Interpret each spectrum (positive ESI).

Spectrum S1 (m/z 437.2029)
[230.113, 4%],[207.113, 22%],[204.105, 9%],[203.102, 100%] C8H15N2O4+,[137.078, 5%],[136.075, 53%] C8H10NO+
What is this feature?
Ion C20H29N4O7+, likely [M+H]+ of C20H28N4O7; structure open. Likely class: Polypeptides. Confidence 0.94. Retention 2.6 min.
Structure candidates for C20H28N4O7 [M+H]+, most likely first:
  0.21 CC(N)C(=O)NC(Cc1ccc(O)cc1)C(=O)N1CCCC1C(=O)NC(CO)C(=O)O (in silico)
  0.79 none of these

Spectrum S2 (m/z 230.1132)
[230.113, 94%] C9H16N3O4+ precursor,[212.102, 14%] C9H14N3O3+,[185.110, 9%],[184.108, 100%] C8H14N3O2+,[166.097, 5%] C8H12N3O+,[159.076, 26%] C6H11N2O3+,[141.064, 12%] C6H9N2O2+,[139.086, 13%] C7H11N2O+,[138.101, 7%] C7H12N3+,[115.085, 4%] C5H11N2O+,[113.070, 11%] C5H9N2O+,[96.080, 3%]
Annotation?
Ion C9H16N3O4+, likely [M+H]+ of C9H15N3O4; structure open. Likely class: Carboxylic acids and derivatives. Confidence 0.94. Retention 2.6 min.

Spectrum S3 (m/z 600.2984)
[600.299, 75%] C25H42N7O10+ precursor,[583.271, 10%] C25H39N6O10+,[565.267, 6%],[454.232, 16%] C23H30N6O4+•,[453.245, 18%],[436.220, 13%],[408.223, 10%],[361.170, 12%] C14H25N4O7+,[351.167, 9%],[344.177, 9%],[344.143, 9%] C14H22N3O7+,[340.204, 18%],[339.201, 78%],[337.150, 8%] C15H21N4O5+,[322.194, 10%],[321.191, 50%] C16H25N4O3+,[311.206, 19%],[309.155, 9%] C14H21N4O4+,[292.129, 8%],[262.103, 47%],[256.165, 9%] C12H22N3O3+,[245.077, 35%],[241.138, 9%],[240.134, 100%],[229.118, 32%] C11H13N6+,[228.051, 17%] C10H6N5O2+,[227.102, 9%],[222.123, 18%] C11H16N3O2+,[214.118, 19%] C9H16N3O3+,[203.067, 18%] C8H7N6O+,[201.122, 27%] C9H17N2O3+,[189.087, 7%] C8H9N6+,[187.105, 10%],[185.053, 7%],[129.101, 42%] C6H13N2O+,[116.070, 12%] C5H10NO2+
What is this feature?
Ion C25H42N7O10+, likely [M+H]+ of C25H41N7O10; structure open. Likely class: Peptidomimetics. Confidence 0.98. Retention 2.2 min.
Structure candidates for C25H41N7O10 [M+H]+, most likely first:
  0.15 CC(C)C(NC(=O)C(CCCCN)NC(=O)C1CCC(=O)N1)C(=O)NC(CC(N)=O)C(=O)NC(CCC(=O)O)C(=O)O (in silico)
  0.85 none of these

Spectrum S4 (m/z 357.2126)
[245.131, 10%],[244.129, 100%] C10H18N3O4+,[231.173, 3%],[230.046, 4%],[229.152, 7%],[227.102, 17%] C10H15N2O4+,[211.144, 5%] C11H19N2O2+,[194.047, 13%],[185.164, 5%] C10H21N2O+,[183.148, 8%] C10H19N2O+,[176.034, 6%] C9H6NO3+,[173.983, 3%],[166.086, 11%] C9H12NO2+,[166.053, 9%],[149.029, 3%],[147.075, 48%] C5H11N2O3+,[131.048, 5%] C9H7O+,[130.049, 48%] C5H8NO3+,[129.102, 16%] C6H13N2O+,[121.085, 5%],[120.080, 34%] C8H10N+
Best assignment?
Ion C16H29N4O5+, likely [M+H]+ of C16H28N4O5; structure open. Confidence 0.96. Retention 2.6 min.
Structure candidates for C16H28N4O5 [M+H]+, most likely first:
  0.22 Ile-Pro-Gln, CCC(C)C(N)C(=O)N1CCCC1C(=O)NC(CCC(N)=O)C(=O)O
  0.11 Leu-Pro-Gln, CC(C)CC(N)C(=O)N1CCCC1C(=O)NC(CCC(N)=O)C(=O)O
  0.67 none of these

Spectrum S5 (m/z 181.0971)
[181.096, 100%] C9H13N2O2+ precursor,[179.088, 2%],[178.135, 2%],[163.085, 2%],[158.079, 2%],[154.104, 2%],[153.102, 8%] C8H13N2O+,[153.065, 3%] C7H9N2O2+,[145.076, 2%] C9H9N2+,[142.064, 3%],[136.075, 2%],[134.099, 2%],[133.078, 3%],[132.084, 2%],[130.065, 4%],[126.075, 3%],[125.070, 49%] C6H9N2O+,[121.072, 3%],[120.080, 2%] C8H10N+,[120.061, 2%],[119.055, 2%],[110.073, 2%],[108.064, 2%],[98.060, 2%] C5H8NO+
Identity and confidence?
The ion is C9H13N2O2+. Confidence 0.98. Retention 2.9 min.

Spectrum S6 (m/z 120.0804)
[120.080, 20%] C8H10N+ precursor,[118.064, 8%],[104.057, 12%],[103.053, 100%] C8H7+,[102.046, 8%]
What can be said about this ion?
The ion is C8H10N+. Confidence 1.00. Retention 2.5 min.

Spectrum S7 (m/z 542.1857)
[445.215, 9%],[444.210, 34%],[426.199, 12%] C16H33N3O8P+,[396.118, 11%],[299.142, 16%],[298.140, 100%] C11H25NO6P+,[280.127, 18%] C13H18N3O4+,[276.119, 26%] C8H23NO7P+,[270.146, 14%],[267.075, 13%] C15H11N2O3+,[259.110, 15%],[258.108, 76%],[253.139, 7%],[252.134, 28%],[242.082, 13%],[241.083, 80%] C8H18O6P+,[240.097, 25%] C10H14N3O4+,[239.078, 31%] C7H16N2O5P+,[234.125, 6%] C10H21NO3P+,[229.117, 6%] C10H17N2O4+,[227.104, 6%],[224.139, 6%],[223.072, 19%] C8H16O5P+,[213.090, 16%] C14H13O2+,[212.102, 6%] C9H14N3O3+,[201.123, 6%] C9H17N2O3+,[199.110, 8%],[195.074, 13%] C7H9N5O2+•,[169.097, 43%],[159.113, 22%] C7H15N2O2+,[153.064, 7%],[147.076, 40%] C5H11N2O3+,[141.102, 85%] C7H13N2O+,[130.049, 31%] C5H8NO3+,[129.064, 17%],[102.055, 8%] C4H8NO2+
What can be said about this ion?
Ion C18H33N5O12P+, likely [M+H]+ of C18H32N5O12P; structure open. Likely class: Polypeptides. Confidence 0.97. Retention 2.8 min.

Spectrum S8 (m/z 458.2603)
[458.260, 10%] C20H36N5O7+ precursor,[339.202, 11%] C16H27N4O4+,[269.075, 12%] C11H13N2O6+,[268.079, 13%],[267.077, 57%],[260.195, 11%] C12H26N3O3+,[248.123, 40%] C9H18N3O5+,[246.121, 8%],[245.112, 33%] C10H17N2O5+,[242.149, 13%] C11H20N3O3+,[232.100, 13%],[231.095, 56%] C7H13N5O4+•,[230.114, 81%],[229.157, 9%],[225.124, 10%],[217.117, 12%] C9H17N2O4+,[216.138, 10%] C14H18NO+,[215.144, 11%],[213.088, 40%],[212.140, 9%],[211.143, 47%] C11H19N2O2+,[203.080, 9%] C11H11N2O2+,[187.108, 16%],[185.090, 14%] C8H13N2O3+,[184.155, 13%],[183.148, 100%] C10H19N2O+,[181.097, 23%] C9H13N2O2+,[173.129, 15%],[169.133, 9%] C9H17N2O+,[169.096, 8%] C8H13N2O2+,[155.084, 17%],[130.048, 12%] C5H8NO3+,[129.101, 29%] C6H13N2O+,[120.064, 20%] C4H10NO3+,[110.071, 12%] C5H8N3+,[101.070, 23%] C4H9N2O+
Best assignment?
Ion C20H36N5O7+, likely [M+H]+ of C20H35N5O7; structure open. Confidence 0.97. Retention 2.9 min.

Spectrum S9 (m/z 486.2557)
[246.116, 10%],[245.113, 100%] C10H17N2O5+,[242.150, 5%],[225.122, 4%] C11H17N2O3+,[209.098, 5%],[208.097, 15%],[181.095, 3%],[148.060, 4%],[131.117, 12%] C6H15N2O+
Which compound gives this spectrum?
The ion is C21H36N5O8+. Confidence 1.00. Retention 2.7 min.

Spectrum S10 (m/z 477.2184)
[360.142, 7%],[259.089, 5%],[244.092, 4%],[241.082, 8%],[232.102, 4%],[231.098, 50%] C12H13N3O2+•,[230.120, 8%],[229.117, 52%] C10H17N2O4+,[227.065, 9%] C9H11N2O5+,[213.088, 9%],[211.110, 4%],[204.106, 7%],[203.102, 100%] C8H15N2O4+,[195.075, 4%] C9H11N2O3+,[188.111, 4%],[187.106, 21%] C8H15N2O3+,[187.072, 5%],[185.091, 15%] C8H13N2O3+,[183.112, 43%] C9H15N2O2+,[168.065, 9%] C8H10NO3+,[159.075, 8%],[158.082, 6%],[141.103, 4%],[141.070, 4%],[140.070, 21%] C7H10NO2+,[120.081, 3%],[118.085, 10%] C5H12NO2+,[102.054, 7%] C4H8NO2+
Annotation?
Ion C19H33N4O10+, likely [M+H]+ of C19H32N4O10; structure open. Likely class: Polypeptides. Confidence 0.98. Retention 2.6 min.
Structure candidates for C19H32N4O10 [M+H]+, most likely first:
  0.14 CC(C)C(NC(=O)C(CCC(=O)O)NC(=O)C(CCC(=O)O)NC(=O)C(N)C(C)O)C(=O)O (in silico)
  0.86 none of these

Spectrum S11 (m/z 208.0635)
[191.117, 4%],[181.096, 14%],[149.108, 5%],[149.026, 14%] C5H9O3S+,[146.060, 8%],[145.071, 4%],[144.064, 78%] C6H10NO3+,[120.081, 18%],[103.057, 4%],[102.057, 7%],[99.062, 12%],[98.059, 100%] C5H8NO+
Which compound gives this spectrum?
Ion C7H14NO4S+, likely [M+H]+ of C7H13NO4S; structure open. Likely class: Carboxylic acids and derivatives. Confidence 0.98. Retention 2.5 min.
Structure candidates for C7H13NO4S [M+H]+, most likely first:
  0.40 N-Acetylmethionine sulfoxide, CC(=O)NC(CCS(C)=O)C(=O)O
  0.60 none of these

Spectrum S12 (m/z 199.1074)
[199.107, 28%] C9H15N2O3+ precursor,[184.060, 4%],[181.095, 19%] C9H13N2O2+,[181.063, 4%],[164.091, 10%],[163.086, 51%] C9H11N2O+,[153.956, 7%],[153.064, 5%] C7H9N2O2+,[152.092, 4%],[151.090, 6%],[148.064, 6%],[146.973, 5%],[146.065, 4%],[145.076, 29%] C9H9N2+,[138.075, 7%],[137.069, 18%],[136.094, 13%],[135.090, 100%] C8H11N2+,[134.079, 24%],[133.074, 63%],[126.080, 5%],[125.070, 8%] C6H9N2O+,[122.081, 12%],[121.075, 60%] C7H9N2+,[120.067, 9%],[119.066, 5%],[118.063, 4%],[114.973, 5%],[111.055, 9%] C5H7N2O+,[110.075, 9%],[109.076, 92%] C6H9N2+,[108.065, 18%] C3H10NO3+,[107.057, 5%],[98.062, 6%],[96.068, 4%],[95.060, 7%] C5H7N2+
Best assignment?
Ion C9H15N2O3+, likely [M+H]+ of C9H14N2O3; structure open. Likely class: Diazines. Confidence 0.98. Retention 2.8 min.
Structure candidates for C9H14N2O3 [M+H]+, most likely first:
  0.19 2-Methyl-3-(2',3',4'-trihydroxybutyl)pyrazine, Cc1nccnc1CC(O)C(O)CO
  0.17 4-(6-methylpyrazin-2-yl)butane-1,2,3-triol, Cc1cncc(CC(O)C(O)CO)n1
  0.64 none of these

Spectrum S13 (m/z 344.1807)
[344.179, 21%] C15H26N3O6+ precursor,[341.181, 10%],[288.152, 5%],[268.129, 3%],[266.161, 7%],[248.149, 4%] C11H22NO5+,[247.129, 10%] C10H19N2O5+,[245.166, 3%],[245.124, 5%],[244.165, 26%] C11H22N3O3+,[240.130, 6%],[231.123, 3%],[230.122, 5%],[229.117, 60%] C10H17N2O4+,[228.104, 6%],[227.102, 59%] C10H15N2O4+,[226.154, 5%] C11H20N3O2+,[217.133, 13%] C13H17N2O+,[213.086, 4%] C9H13N2O4+,[211.108, 4%],[200.110, 12%],[199.108, 100%] C9H15N2O3+,[195.077, 3%],[185.164, 5%] C10H21N2O+,[184.112, 5%] C13H14N+,[183.112, 28%] C9H15N2O2+,[155.096, 3%],[147.111, 10%] C6H15N2O2+,[130.085, 6%] C6H12NO2+,[130.050, 4%],[129.102, 14%] C6H13N2O+,[120.080, 8%] C8H10N+,[118.085, 4%],[110.071, 36%] C5H8N3+,[102.054, 4%]
Best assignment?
Ion C15H26N3O6+, likely [M+H]+ of C15H25N3O6; structure open. Likely class: Carboxylic acids and derivatives. Confidence 0.94. Retention 2.7 min.

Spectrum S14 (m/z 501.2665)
[441.197, 4%] C19H29N4O8+,[317.145, 11%] C12H21N4O6+,[300.120, 13%] C14H20O7+•,[299.171, 10%] C13H23N4O4+,[299.136, 5%],[284.097, 3%],[283.092, 34%] C12H15N2O6+,[282.144, 4%],[282.110, 5%],[256.128, 4%],[241.082, 24%],[228.135, 5%],[213.087, 4%],[212.102, 7%] C9H14N3O3+,[204.105, 8%],[203.102, 100%],[195.075, 6%] C9H11N2O3+,[186.130, 3%],[185.128, 26%] C9H17N2O2+,[185.091, 4%],[184.107, 5%] C8H14N3O2+,[167.082, 4%],[158.136, 4%],[157.133, 50%] C8H17N2O+
What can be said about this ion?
Ion C21H37N6O8+, likely [M+H]+ of C21H36N6O8; structure open. Likely class: Polypeptides. Confidence 0.99. Retention 2.5 min.
Structure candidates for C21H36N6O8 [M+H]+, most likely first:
  0.07 CC(C)CC(NC(=O)C(C)N)C(=O)NC(CC(N)=O)C(=O)N1CCCC1C(=O)NC(CO)C(=O)O (in silico)
  0.04 CCC(C)C(NC(=O)C(C)N)C(=O)NC(CC(N)=O)C(=O)N1CCCC1C(=O)NC(CO)C(=O)O (in silico)
  0.89 none of these

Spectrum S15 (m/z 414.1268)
[316.149, 12%] C13H22N3O6+,[252.134, 3%],[247.129, 9%] C10H19N2O5+,[244.125, 4%],[240.136, 3%],[239.080, 14%],[203.104, 3%],[187.108, 23%],[183.148, 4%] C10H19N2O+,[182.101, 6%],[181.097, 14%] C9H13N2O2+,[169.098, 14%] C6H18O3P+,[160.114, 4%],[159.113, 44%] C7H15N2O2+,[155.082, 9%] C5H16O3P+,[148.059, 28%] C5H10NO4+,[142.104, 7%],[141.101, 100%] C7H13N2O+,[136.075, 6%] C8H10NO+,[130.051, 11%],[129.101, 4%],[127.086, 4%],[113.108, 4%],[102.056, 3%]
Identity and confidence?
Ion C13H25N3O10P+, likely [M+H]+ of C13H24N3O10P; structure open. Confidence 0.90. Retention 2.8 min.
Structure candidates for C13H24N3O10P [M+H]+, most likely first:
  0.19 CC(C)C(NC(=O)C(N)COP(=O)(O)O)C(=O)NC(CCC(=O)O)C(=O)O (in silico)
  0.81 none of these

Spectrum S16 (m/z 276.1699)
[276.173, 17%] C15H22N3O2+ precursor,[260.147, 21%],[259.144, 100%] C15H19N2O2+,[232.153, 10%],[231.149, 32%] C14H19N2O+,[214.122, 8%] C14H16NO+,[204.087, 9%],[203.080, 16%] C11H11N2O2+,[193.072, 8%],[192.067, 9%],[186.128, 50%] C13H16N+,[185.107, 5%] C12H13N2+,[176.089, 10%],[175.086, 51%] C10H11N2O+,[168.087, 6%],[158.012, 6%],[157.078, 5%],[156.981, 5%],[147.091, 7%] C9H11N2+,[146.062, 7%],[143.082, 8%],[136.075, 20%] C8H10NO+,[130.065, 14%] C9H8N+,[130.050, 12%],[129.101, 6%],[121.088, 9%],[120.080, 53%] C8H10N+,[119.050, 6%] C8H7O+,[116.070, 5%] C5H10NO2+,[114.055, 5%] C5H8NO2+,[113.032, 12%],[112.078, 15%],[110.070, 11%] C5H8N3+,[103.053, 6%],[102.055, 7%] C4H8NO2+,[97.027, 9%] C5H5O2+
What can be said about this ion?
The ion is C15H22N3O2+. Likely class: Carboxylic acids and derivatives. Confidence 1.00. Retention 2.7 min.
Structure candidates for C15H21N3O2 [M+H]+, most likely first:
  0.17 3-(4-aminobutyl)-6-benzylpiperazine-2,5-dione, NCCCCC1NC(=O)C(Cc2ccccc2)NC1=O
  0.03 CC(C)(N)CC1NC(=O)C(Cc2ccccc2)NC1=O (in silico)
  0.80 none of these

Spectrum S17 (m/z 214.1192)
[214.116, 3%] C9H16N3O3+ precursor,[212.104, 4%],[197.101, 4%],[196.105, 5%],[183.093, 10%],[182.093, 85%],[174.137, 4%],[171.083, 3%],[168.110, 10%],[168.073, 4%],[166.099, 5%],[157.065, 3%],[155.080, 6%] C7H11N2O2+,[154.095, 5%],[153.067, 4%],[141.065, 6%] C6H9N2O2+,[139.102, 9%],[138.102, 100%] C7H12N3+,[136.087, 11%] C7H10N3+,[130.099, 3%],[127.086, 8%] C6H11N2O+,[126.091, 5%] C7H12NO+,[125.073, 4%],[122.075, 4%],[121.075, 25%] C7H9N2+,[120.083, 5%],[116.069, 25%] C5H10NO2+,[113.035, 4%],[112.088, 4%],[110.073, 4%],[99.092, 10%] C5H11N2+,[96.081, 6%] C6H10N+,[96.049, 3%],[95.060, 4%] C5H7N2+
What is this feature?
Ion C9H16N3O3+, likely [M+H]+ of C9H15N3O3; structure open. Likely class: Carboxylic acids and derivatives. Confidence 0.92. Retention 2.3 min.

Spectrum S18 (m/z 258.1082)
[241.082, 11%],[239.157, 7%],[231.128, 5%],[223.070, 11%] C10H11N2O4+,[214.129, 7%],[213.119, 12%],[213.092, 11%],[211.106, 7%],[211.074, 5%],[211.041, 9%],[200.151, 7%],[196.116, 7%],[195.111, 15%],[195.076, 12%] C9H11N2O3+,[191.131, 6%],[185.098, 6%],[183.122, 6%],[176.021, 5%],[175.115, 6%],[167.082, 20%],[157.105, 7%],[156.113, 7%] C7H14N3O+,[147.076, 11%] C5H11N2O3+,[143.114, 6%],[141.068, 6%],[136.076, 6%] C8H10NO+,[131.053, 6%],[130.049, 100%] C5H8NO3+,[129.102, 15%] C6H13N2O+,[129.066, 18%] C5H9N2O2+,[112.087, 12%] C5H10N3+,[110.097, 6%] C7H12N+,[110.075, 11%],[102.055, 6%] C4H8NO2+,[97.075, 5%] C5H9N2+,[95.063, 5%]
Best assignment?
The ion is C10H16N3O5+. Likely class: Carboxylic acids and derivatives. Confidence 0.95. Retention 2.2 min.

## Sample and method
Sample origin: Cutibacterium acnes
Acquired on: maXis
Extract: methanol-water (4:1)
Medium: BHI broth, anaerobic
Strain: KPA171202
Treatment: monoculture
Time: day 8
Material: culture supernatant
Study: C.acnes and S.aureus BHI coculture
